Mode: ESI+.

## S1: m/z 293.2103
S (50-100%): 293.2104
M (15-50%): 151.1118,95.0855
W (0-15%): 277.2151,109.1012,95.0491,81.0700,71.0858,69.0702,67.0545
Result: The ion is C18H29O3+. Confidence 1.00. Eluted at 309 s.

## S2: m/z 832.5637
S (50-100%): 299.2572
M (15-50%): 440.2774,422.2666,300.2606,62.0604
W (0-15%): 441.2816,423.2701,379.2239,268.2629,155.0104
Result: No confident match or formula. Eluted at 301 s.

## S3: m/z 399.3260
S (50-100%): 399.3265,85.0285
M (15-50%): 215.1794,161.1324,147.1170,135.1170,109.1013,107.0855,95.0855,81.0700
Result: The ion is C27H43O2+. Likely class: Steroids and steroid derivatives. Confidence 0.99. Eluted at 306 s.
Structure candidates, most likely first: 3-hydroxy-5-cholestenoic acid, CC(CCCC(C)C1CCC2C3CC=C4CC(O)CCC4(C)C3CCC12C)C(=O)O as [M+H-H2O]+ 0.10 | 3beta,7beta-Dihydroxy-5beta-cholestan-26-oic acid, CC(CCCC(C)C1CCC2C3C(O)CC4CC(O)CCC4(C)C3CCC12C)C(=O)O as [M+H-2H2O]+ 0.03 | none of these 0.87

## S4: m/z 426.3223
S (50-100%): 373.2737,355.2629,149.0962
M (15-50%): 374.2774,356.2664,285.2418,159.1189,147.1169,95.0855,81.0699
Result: [M+NH4]+ of C24H40O5. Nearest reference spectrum cholic acid, CC(CCC(=O)O)C1CCC2C3C(O)CC4CC(O)CCC4(C)C3CC(O)C12C; the fit is partial, so an isomer is as likely. Class: Lipids and lipid-like molecules > Steroids and steroid derivatives. Eluted at 287 s.

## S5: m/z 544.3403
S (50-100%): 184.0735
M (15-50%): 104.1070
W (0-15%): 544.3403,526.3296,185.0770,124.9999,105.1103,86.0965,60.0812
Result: Level 3: LPC 20:4 | C28H50NO7P | [M+H]+. Eluted at 304 s.

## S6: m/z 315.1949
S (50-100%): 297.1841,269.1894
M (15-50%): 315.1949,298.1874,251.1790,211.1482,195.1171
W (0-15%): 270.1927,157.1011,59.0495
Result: The ion is C20H27O3+. Likely class: Prenol lipids. Confidence 1.00. Eluted at 241 s.

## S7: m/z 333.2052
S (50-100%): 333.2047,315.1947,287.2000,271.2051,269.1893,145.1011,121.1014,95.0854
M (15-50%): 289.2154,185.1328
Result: Ion C20H29O4+, likely [M+H]+ of C20H28O4; structure open. Likely class: Prenol lipids. Confidence 0.80. Eluted at 254 s.

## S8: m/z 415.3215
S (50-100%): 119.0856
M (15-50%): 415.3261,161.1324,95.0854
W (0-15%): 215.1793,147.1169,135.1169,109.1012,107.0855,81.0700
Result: The ion is C27H43O3+. Likely class: Steroids and steroid derivatives. Confidence 1.00. Eluted at 298 s.

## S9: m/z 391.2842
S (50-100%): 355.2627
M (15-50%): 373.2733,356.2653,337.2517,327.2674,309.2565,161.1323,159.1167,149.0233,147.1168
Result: The ion is C24H39O4+. Likely class: Steroids and steroid derivatives. Confidence 1.00. Eluted at 276 s.

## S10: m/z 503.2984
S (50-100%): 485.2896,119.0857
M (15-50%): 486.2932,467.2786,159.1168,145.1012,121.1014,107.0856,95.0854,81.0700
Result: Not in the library, but it fragments like Prostaglandin D1 Alcohol (CCCCCC(O)C=CC1C(=O)CC(O)C1CCCCCCCO) offset by +162.0317 = +C9H6O3. Formula C29H42O7, [M+H]+. The formula is firmer than the structure. Eluted at 295 s.

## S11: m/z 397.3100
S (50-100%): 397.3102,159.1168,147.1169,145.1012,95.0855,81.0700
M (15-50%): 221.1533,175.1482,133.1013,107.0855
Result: The ion is C27H41O2+. Likely class: Steroids and steroid derivatives. Confidence 1.00. Eluted at 282 s.

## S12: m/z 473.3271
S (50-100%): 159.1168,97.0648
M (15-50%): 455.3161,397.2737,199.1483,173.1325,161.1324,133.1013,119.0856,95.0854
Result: Level 3: related to the [M+H-H2O]+ ion of Asiatic Acid, CC1CCC2(C(=O)O)CCC3(C)C(=CCC4C5(C)CC(O)C(O)C(C)(CO)C5CCC43C)C2C1C, with +O -CH2 (+1.9793 Da). Ion formula C29H45O5+. The link is tentative. Eluted at 256 s.

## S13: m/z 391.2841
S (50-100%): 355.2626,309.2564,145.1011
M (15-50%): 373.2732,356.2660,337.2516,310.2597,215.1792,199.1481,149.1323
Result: C24H38O4, seen as [M+H]+. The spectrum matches 12-Ketolithocholic acid, CC(CCC(=O)O)C1CCC2C3CCC4CC(O)CCC4(C)C3CC(=O)C12C (MSI level 2). Compound class: Lipids and lipid-like molecules > Steroids and steroid derivatives. Eluted at 286 s.

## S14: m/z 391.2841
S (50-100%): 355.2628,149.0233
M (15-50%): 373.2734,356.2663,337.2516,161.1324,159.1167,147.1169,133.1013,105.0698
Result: The ion is C24H39O4+. Likely class: Steroids and steroid derivatives. Confidence 1.00. Eluted at 265 s.

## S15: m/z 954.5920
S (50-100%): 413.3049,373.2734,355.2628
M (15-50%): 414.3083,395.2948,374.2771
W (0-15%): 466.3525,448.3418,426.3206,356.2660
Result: Unknown. Eluted at 262 s.

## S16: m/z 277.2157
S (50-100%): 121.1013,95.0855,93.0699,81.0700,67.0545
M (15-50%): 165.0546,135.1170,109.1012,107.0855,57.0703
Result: Unassigned. Eluted at 308 s.

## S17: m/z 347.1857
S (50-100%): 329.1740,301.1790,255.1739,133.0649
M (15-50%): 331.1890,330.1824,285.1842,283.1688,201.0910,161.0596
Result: The ion is C20H27O5+. Confidence 1.00. Eluted at 243 s.

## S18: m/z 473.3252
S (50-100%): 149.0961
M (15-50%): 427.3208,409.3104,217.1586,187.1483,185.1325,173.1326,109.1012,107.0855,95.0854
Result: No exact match. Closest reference: Platanic acid, CC(=O)C1CCC2(C(=O)O)CCC3(C)C(CCC4C5(C)CCC(O)C(C)(C)C5CCC43C)C12 ([M+H]+ 459.3469), shifted by +13.9793 (+O -H2). Ion C29H45O5+, neutral C29H44O5. Treat the relationship as a lead only. Eluted at 281 s.

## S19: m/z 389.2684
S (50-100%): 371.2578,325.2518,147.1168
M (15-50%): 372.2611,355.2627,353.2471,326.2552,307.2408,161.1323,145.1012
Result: The ion is C24H37O4+. Likely class: Steroids and steroid derivatives. Confidence 1.00. Eluted at 292 s.

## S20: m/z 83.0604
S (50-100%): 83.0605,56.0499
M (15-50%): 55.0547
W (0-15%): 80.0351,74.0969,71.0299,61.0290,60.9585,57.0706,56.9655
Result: Ion C4H7N2+, likely [M+H]+ of C4H6N2; structure open. Confidence 0.96. Eluted at 304 s.
Structure candidates for C4H6N2 [M+H]+, most likely first: Fomepizole, Cc1cn[nH]c1 0.29 | 4-methylimidazole, Cc1cnc[nH]1 0.06 | none of these 0.65

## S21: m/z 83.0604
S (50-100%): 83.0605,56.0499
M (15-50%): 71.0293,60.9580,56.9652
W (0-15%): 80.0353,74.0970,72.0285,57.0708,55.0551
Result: Ion C4H7N2+, likely [M+H]+ of C4H6N2; structure open. Confidence 0.95. Eluted at 259 s.
Structure candidates for C4H6N2 [M+H]+, most likely first: Fomepizole, Cc1cn[nH]c1 0.48 | 4-methylimidazole, Cc1cnc[nH]1 0.06 | none of these 0.46

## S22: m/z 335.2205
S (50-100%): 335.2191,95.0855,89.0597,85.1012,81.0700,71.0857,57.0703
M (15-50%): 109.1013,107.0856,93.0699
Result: Unassigned. Eluted at 309 s.

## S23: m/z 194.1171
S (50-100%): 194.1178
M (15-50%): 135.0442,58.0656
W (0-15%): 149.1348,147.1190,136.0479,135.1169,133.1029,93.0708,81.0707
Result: The ion is C11H16NO2+. Confidence 1.00. Eluted at 287 s.
Structure candidates for C11H16NO2 [M]+, most likely first: (4-carboxyphenyl)methyl-trimethylazanium, C[N+](C)(C)Cc1ccc(C(=O)O)cc1 0.30 | none of these 0.70

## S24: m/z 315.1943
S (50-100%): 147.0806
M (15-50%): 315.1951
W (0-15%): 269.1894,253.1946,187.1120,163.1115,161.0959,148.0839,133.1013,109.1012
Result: The ion is C20H27O3+. Confidence 1.00. Eluted at 259 s.

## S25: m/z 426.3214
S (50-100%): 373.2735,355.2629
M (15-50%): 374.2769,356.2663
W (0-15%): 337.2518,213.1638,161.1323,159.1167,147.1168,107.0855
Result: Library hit: cholic acid; C24H40O5; [M+NH4]+; CC(CCC(=O)O)C1CCC2C3C(O)CC4CC(O)CCC4(C)C3CC(O)C12C. Compound class: Lipids and lipid-like molecules / Steroids and steroid derivatives. Eluted at 265 s.

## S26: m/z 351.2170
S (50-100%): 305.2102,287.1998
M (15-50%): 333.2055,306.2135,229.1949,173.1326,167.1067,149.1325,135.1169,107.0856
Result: Ion C20H31O5+, likely [M+H]+ of C20H30O5; structure open. Confidence 0.95. Eluted at 263 s.

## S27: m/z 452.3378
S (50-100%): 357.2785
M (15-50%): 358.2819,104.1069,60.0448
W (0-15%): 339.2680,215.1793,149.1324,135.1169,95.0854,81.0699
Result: The ion is C26H46NO5+. Likely class: Steroids and steroid derivatives. Confidence 0.99. Eluted at 300 s.

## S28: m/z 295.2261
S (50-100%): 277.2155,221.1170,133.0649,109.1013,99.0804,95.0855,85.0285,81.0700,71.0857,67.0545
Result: The ion is C18H31O3+. Confidence 1.00. Eluted at 292 s.

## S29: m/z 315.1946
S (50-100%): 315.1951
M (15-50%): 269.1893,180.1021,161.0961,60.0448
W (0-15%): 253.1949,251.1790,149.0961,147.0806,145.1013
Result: The ion is C20H27O3+. Confidence 0.99. Eluted at 270 s.

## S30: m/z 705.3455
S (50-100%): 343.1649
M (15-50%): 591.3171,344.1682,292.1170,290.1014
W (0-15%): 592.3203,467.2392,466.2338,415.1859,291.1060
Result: Unknown. Eluted at 250 s.

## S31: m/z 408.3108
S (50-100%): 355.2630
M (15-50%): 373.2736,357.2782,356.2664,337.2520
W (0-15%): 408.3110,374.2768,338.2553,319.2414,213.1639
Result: The ion is C24H42NO4+. Likely class: Steroids and steroid derivatives. Confidence 1.00. Eluted at 303 s.

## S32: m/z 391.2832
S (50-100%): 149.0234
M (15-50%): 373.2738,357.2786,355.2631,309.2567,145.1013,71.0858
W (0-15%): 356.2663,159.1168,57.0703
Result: The ion is C24H39O4+. Likely class: Steroids and steroid derivatives. Possibly formed in the source. Confidence 1.00. Eluted at 302 s.

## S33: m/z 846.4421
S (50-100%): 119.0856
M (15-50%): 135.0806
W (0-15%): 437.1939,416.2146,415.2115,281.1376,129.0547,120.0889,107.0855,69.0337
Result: Not annotated. Eluted at 294 s.

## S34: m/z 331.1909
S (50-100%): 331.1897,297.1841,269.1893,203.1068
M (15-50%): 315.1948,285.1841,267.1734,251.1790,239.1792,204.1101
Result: The ion is C20H27O4+. Likely class: Prenol lipids. Confidence 1.00. Eluted at 243 s.

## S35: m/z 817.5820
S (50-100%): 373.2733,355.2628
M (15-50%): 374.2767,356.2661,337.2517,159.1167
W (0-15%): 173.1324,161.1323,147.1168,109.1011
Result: The ion is C48H81O10+. Likely class: Steroids and steroid derivatives. Confidence 1.00. Eluted at 242 s.
Structure candidates for C24H40O5 [2M+H]+, most likely first: Muricholic acid, CC(CCC(=O)O)C1CCC2C3C(O)C(O)C4CC(O)CCC4(C)C3CCC12C 0.30 | none of these 0.70

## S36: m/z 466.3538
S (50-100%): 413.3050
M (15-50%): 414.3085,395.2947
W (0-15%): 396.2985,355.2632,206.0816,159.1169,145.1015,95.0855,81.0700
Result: Ion C27H48NO5+, likely [M+NH4]+ of C27H44O5; structure open. Likely class: Steroids and steroid derivatives. Confidence 0.93. Eluted at 268 s.
Structure candidates for C27H44O5 [M+NH4]+, most likely first: CC(CCC(O)C(C)C(=O)O)C1CCC2C3C(O)C=C4CC(O)CCC4(C)C3CCC12C 0.12 | 7beta,12alpha-Dihydroxy-3-oxo-5beta-cholestan-26-oic acid, CC(CCCC(C)C1CCC2C3C(O)CC4CC(=O)CCC4(C)C3CC(O)C12C)C(=O)O 0.07 | C=CCC1C(O)C2C(CC(O)C3(C)C(C(C)CCC(=O)O)CCC23)C2(C)CCC(O)CC12 0.04 | none of these 0.77

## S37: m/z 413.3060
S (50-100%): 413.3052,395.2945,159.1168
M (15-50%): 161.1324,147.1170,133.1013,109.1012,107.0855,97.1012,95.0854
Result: The ion is C27H41O3+. Likely class: Steroids and steroid derivatives. Confidence 1.00. Eluted at 258 s.

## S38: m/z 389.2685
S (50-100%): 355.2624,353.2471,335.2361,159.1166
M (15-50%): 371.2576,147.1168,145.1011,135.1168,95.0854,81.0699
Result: The ion is C24H37O4+. Likely class: Steroids and steroid derivatives. Confidence 1.00. Eluted at 255 s.

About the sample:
Species: Mus musculus
Mass spectrometer: Q-Exactive
Preparation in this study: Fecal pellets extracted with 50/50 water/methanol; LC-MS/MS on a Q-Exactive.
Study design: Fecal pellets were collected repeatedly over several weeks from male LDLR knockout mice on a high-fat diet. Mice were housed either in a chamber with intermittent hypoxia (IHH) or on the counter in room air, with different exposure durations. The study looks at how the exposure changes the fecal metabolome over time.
Treatment: intermittent hypoxia (IHH)
Genotype: LDLR knockout
Cage: 2
Medium: high-fat diet
Latitude and longitude as deposited: 32.84 N, 117.26 W
Material: feces
Dose: 8 weeks
Time: collection 11
Extract: 50/50 water/methanol
Setting: In chamber
Project: Mouse Fecal Metabolites
